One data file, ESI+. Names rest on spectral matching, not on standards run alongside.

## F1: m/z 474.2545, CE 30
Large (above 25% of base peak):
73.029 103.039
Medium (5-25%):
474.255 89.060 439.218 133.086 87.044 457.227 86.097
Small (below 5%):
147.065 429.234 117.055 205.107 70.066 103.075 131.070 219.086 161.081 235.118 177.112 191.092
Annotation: Fragments: 103.039 C4H7O3+, 89.060 C4H9O2+, 73.029 C3H5O2+. The ion is C19H40NO12+. Class: Carboxylic acids and derivatives. Retention 7.2 min.

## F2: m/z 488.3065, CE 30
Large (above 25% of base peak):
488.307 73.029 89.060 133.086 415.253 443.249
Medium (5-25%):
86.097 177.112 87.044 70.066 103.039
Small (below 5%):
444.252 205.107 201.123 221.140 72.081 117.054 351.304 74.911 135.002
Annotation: The ion is C21H46NO11+. Retention 7.2 min.

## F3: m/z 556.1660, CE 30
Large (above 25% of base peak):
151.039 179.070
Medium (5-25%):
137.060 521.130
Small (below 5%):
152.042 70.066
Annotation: Tentative composition C24H30NO14+. Retention 7.2 min.
Candidates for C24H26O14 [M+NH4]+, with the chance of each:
COc1cc(CCC(=O)OC(C(=O)O)C(O)C(O)C(OC(=O)c2ccc(O)c(OC)c2)C(=O)O)ccc1O (in silico) 0.10
something else 0.90

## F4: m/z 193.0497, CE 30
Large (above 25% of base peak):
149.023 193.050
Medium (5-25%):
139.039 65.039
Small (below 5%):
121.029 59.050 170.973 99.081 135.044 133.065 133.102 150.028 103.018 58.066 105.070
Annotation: Main product ions: 149.023 C8H5O3+, 139.039 C7H7O3+, 65.039 C5H5+. The ion is C10H9O4+. May be an in-source fragment. Retention 7.2 min.

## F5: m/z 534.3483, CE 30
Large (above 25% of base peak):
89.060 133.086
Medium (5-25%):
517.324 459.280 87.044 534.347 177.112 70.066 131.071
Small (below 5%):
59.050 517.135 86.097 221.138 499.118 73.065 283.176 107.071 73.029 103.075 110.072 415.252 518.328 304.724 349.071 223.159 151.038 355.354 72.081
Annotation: Main product ions: 459.280 C20H43O11+, 89.060 C4H9O2+. C23H52NO12+; most likely C23H48O12 as [M+NH4]+. No structure assigned. Class: Organooxygen compounds. Retention 7.2 min.
Candidates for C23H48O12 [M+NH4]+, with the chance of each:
CC(O)COCCOCCOCCOCCOCCOCCOCCOCCOCCOCCO 0.30
COCCOCCOCCOCCOCCOCCOCCOCCOCCOCCOCCO 0.28
OCCCOCCOCCOCCOCCOCCOCCOCCOCCOCCOCCO 0.12
CC(CO)OCCOCCOCCOCCOCCOCCOCCOCCOCCOCCO (in silico) 0.03
something else 0.27

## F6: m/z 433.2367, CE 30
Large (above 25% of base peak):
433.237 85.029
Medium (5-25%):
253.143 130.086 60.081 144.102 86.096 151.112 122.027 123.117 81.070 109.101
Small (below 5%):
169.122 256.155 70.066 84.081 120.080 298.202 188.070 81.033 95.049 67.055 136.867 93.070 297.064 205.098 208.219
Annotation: Main product ions: 253.143 C14H21O4+, 130.086 C6H12NO2+, 85.029 C4H5O2+, 60.081 C3H10N+. C20H37N2O6S+; most likely C20H36N2O6S as [M+H]+. No structure assigned. Retention 7.2 min.
Candidates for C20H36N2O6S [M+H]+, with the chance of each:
CCCCCC=CC(CC(=O)OC(CC(=O)[O-])C[N+](C)(C)C)SCC(N)C(=O)O (in silico) 0.14
CCCCCC=CC(CC(=O)OC(CCC(=O)[O-])[N+](C)(C)C)SCC(N)C(=O)O (in silico) 0.03
something else 0.83

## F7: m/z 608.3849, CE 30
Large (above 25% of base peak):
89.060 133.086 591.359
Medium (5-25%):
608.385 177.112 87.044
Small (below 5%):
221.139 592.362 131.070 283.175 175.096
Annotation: Fragments: 221.139 C10H21O5+, 177.112 C8H17O4+, 89.060 C4H9O2+, 87.044 C4H7O2+. HO-PEG13-OH, C26H54O14, [M+NH4]+, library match (level 2). SMILES OCCOCCOCCOCCOCCOCCOCCOCCOCCOCCOCCOCCOCCO. Retention 7.2 min.

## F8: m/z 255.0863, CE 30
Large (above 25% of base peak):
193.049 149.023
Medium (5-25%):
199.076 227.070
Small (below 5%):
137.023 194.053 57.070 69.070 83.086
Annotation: Fragments: 193.049 C10H9O4+, 149.023 C8H5O3+, 137.023 C7H5O3+. C12H15O6+; most likely C12H14O6 as [M+H]+. No structure assigned. Class: Benzene and substituted derivatives. Retention 7.2 min.
Candidates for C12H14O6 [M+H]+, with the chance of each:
Bis(2-Hydroxyethyl) terephthalate, O=C(OCCO)c1ccc(C(=O)OCCO)cc1 0.31
bis(2-hydroxyethyl) benzene-1,2-dicarboxylate, O=C(OCCO)c1ccccc1C(=O)OCCO 0.16
something else 0.53

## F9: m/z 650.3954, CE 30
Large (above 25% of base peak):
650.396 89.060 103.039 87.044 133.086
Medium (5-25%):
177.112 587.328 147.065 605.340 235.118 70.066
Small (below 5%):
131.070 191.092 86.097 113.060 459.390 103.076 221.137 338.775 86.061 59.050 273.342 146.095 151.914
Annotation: Assigned ions: 177.112 C8H17O4+, 103.039 C4H7O3+, 89.060 C4H9O2+, 87.044 C4H7O2+. C28H60NO15+; most likely C28H56O15 as [M+NH4]+. No structure assigned. Class: Carboxylic acids and derivatives. Retention 7.2 min.
Candidates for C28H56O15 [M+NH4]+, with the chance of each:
CCOC(=O)COCCOCCOCCOCCOCCOCCOCCOCCOCCOCCOCCOCCO (in silico) 0.06
COC(=O)CCOCCOCCOCCOCCOCCOCCOCCOCCOCCOCCOCCOCCO 0.04
something else 0.90

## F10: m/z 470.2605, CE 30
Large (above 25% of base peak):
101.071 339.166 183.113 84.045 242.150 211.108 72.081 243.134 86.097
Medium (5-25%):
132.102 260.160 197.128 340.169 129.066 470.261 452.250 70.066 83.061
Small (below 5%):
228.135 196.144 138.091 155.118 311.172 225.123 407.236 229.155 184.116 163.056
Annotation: Fragment formulas: 339.166 C15H23N4O5+, 101.071 C4H9N2O+. C21H36N5O7+; most likely C21H35N5O7 as [M+H]+. No structure assigned. Class: Polypeptides. Retention 7.3 min.

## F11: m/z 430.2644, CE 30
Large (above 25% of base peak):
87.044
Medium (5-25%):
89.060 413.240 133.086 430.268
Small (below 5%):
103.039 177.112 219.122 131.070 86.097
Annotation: Fragment formulas: 89.060 C4H9O2+, 87.044 C4H7O2+. C18H40NO10+; most likely C18H36O10 as [M+NH4]+. No structure assigned. Retention 7.3 min.
Candidates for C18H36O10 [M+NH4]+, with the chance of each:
CC(=O)OCCOCCOCCOCCOCCOCCOCCOCCO (in silico) 0.19
OCCOCCOCCOC=COCCOCCOCCOCCOCCO 0.04
something else 0.77

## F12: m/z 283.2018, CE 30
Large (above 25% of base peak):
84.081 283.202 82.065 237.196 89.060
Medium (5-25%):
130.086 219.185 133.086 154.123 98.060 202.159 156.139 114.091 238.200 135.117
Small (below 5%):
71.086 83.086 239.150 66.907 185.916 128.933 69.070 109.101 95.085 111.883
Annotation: Assigned ions: 237.196 C14H25N2O+, 84.081 C5H10N+, 82.065 C5H8N+. The ion is C15H27N2O3+. Class: Carboxylic acids and derivatives. Retention 7.3 min.

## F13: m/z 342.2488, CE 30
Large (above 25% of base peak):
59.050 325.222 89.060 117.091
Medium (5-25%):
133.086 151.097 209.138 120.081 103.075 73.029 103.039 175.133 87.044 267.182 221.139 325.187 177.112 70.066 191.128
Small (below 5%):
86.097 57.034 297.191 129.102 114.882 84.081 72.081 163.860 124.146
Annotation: Main product ions: 325.222 C15H33O7+, 59.050 C3H7O+. C15H36NO7+; most likely C15H32O7 as [M+NH4]+. No structure assigned. Class: Organooxygen compounds. Retention 7.3 min.
Candidates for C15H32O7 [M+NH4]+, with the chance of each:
OCCCOCCCOCCCOCCOCCOCCO (in silico) 0.13
CC(CO)OCC(C)OCC(C)OCCOCCOCCO (in silico) 0.03
something else 0.84

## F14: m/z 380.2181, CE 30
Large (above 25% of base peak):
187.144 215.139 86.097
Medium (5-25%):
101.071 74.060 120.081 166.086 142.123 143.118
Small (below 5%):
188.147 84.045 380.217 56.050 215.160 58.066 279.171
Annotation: Fragment formulas: 215.139 C10H19N2O3+, 187.144 C9H19N2O2+, 120.081 C8H10N+, 101.071 C4H9N2O+, 86.097 C5H12N+, 74.060 C3H8NO+. C19H30N3O5+; most likely C19H29N3O5 as [M+H]+. No structure assigned. Class: Polypeptides. Retention 7.3 min.
Candidates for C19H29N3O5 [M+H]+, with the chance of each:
Thr-Ile-Phe, CCC(C)C(NC(=O)C(N)C(C)O)C(=O)NC(Cc1ccccc1)C(=O)O 0.44
Thr-Leu-Phe, CC(C)CC(NC(=O)C(N)C(C)O)C(=O)NC(Cc1ccccc1)C(=O)O 0.07
something else 0.49

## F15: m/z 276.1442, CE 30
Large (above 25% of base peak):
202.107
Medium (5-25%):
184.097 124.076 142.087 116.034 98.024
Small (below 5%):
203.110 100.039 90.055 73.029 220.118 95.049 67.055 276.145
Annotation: Assigned ions: 202.107 C9H16NO4+, 184.097 C9H14NO3+. C12H22NO6+; most likely C12H21NO6 as [M+H]+. No structure assigned. Retention 7.3 min.
Candidates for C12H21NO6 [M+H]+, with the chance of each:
CCC(=O)OCC(C)(C)C(O)C(=O)NCCC(=O)O (in silico) 0.20
CCC(=O)OC(=O)CCNC(=O)C(O)C(C)(C)CO 0.05
something else 0.75

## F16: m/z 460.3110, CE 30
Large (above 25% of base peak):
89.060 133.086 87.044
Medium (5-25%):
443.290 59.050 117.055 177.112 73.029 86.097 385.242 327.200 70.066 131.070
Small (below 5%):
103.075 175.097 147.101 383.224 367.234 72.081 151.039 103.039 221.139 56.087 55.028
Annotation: Main product ions: 89.060 C4H9O2+, 87.044 C4H7O2+. C20H46NO10+; most likely C20H42O10 as [M+NH4]+. No structure assigned. Class: Organooxygen compounds. Retention 7.3 min.

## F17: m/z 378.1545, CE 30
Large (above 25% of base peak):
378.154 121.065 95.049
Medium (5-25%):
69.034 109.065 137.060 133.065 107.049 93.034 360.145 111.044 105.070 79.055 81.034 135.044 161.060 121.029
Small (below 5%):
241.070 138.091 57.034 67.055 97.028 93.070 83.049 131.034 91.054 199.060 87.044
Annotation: Fragment formulas: 121.065 C8H9O+, 95.049 C6H7O+. Tentative composition C19H24NO7+. Retention 7.3 min.

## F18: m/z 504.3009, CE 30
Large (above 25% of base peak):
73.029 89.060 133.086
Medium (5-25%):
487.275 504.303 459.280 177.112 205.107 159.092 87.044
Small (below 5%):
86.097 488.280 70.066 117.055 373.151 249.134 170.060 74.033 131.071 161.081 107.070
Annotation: Peaks explained: 89.060 C4H9O2+, 73.029 C3H5O2+. C21H46NO12+; most likely C21H42O12 as [M+NH4]+. No structure assigned. Class: Carboxylic acids and derivatives. Retention 7.3 min.

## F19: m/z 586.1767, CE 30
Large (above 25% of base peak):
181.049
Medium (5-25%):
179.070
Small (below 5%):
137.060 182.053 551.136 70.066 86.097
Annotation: Main product ions: 181.049 C9H9O4+, 179.070 C10H11O3+. C25H32NO15+; most likely C25H28O15 as [M+NH4]+. No structure assigned. Retention 7.3 min.

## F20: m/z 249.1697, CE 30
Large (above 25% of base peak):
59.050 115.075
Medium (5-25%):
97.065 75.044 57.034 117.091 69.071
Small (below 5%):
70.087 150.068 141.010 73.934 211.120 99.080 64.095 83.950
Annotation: Fragment formulas: 117.091 C6H13O2+, 115.075 C6H11O2+, 97.065 C6H9O+, 75.044 C3H7O2+, 59.050 C3H7O+, 57.034 C3H5O+. C12H25O5+; most likely C12H24O5 as [M+H]+. No structure assigned. Class: Organooxygen compounds. Retention 7.4 min.

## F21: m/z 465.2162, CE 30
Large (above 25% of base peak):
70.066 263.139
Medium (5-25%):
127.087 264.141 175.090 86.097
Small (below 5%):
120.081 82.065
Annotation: Assigned ions: 263.139 C14H19N2O3+, 175.090 C7H15N2OS+, 127.087 C6H11N2O+, 70.066 C4H8N+. C22H33N4O5S+; most likely C22H32N4O5S as [M+H]+. No structure assigned. Class: Polypeptides. Retention 7.4 min.
Candidates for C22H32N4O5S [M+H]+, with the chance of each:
CSCCC(NC(=O)C(C)N)C(=O)N1CCCC1C(=O)NC(Cc1ccccc1)C(=O)O (in silico) 0.21
something else 0.79

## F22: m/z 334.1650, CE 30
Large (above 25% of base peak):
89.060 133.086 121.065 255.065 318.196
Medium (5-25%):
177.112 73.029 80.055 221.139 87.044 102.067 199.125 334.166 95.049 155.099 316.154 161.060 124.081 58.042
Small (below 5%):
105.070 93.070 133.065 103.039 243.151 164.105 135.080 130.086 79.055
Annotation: Main product ions: 121.065 C8H9O+, 95.049 C6H7O+, 87.044 C4H7O2+, 73.029 C3H5O2+. C18H24NO5+ fits the precursor and fragments; [M+H]+ of C18H23NO5. Structure not assigned. Retention 7.4 min.

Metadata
Instrument: Thermo Scientific Q Exactive Plus
MassIVE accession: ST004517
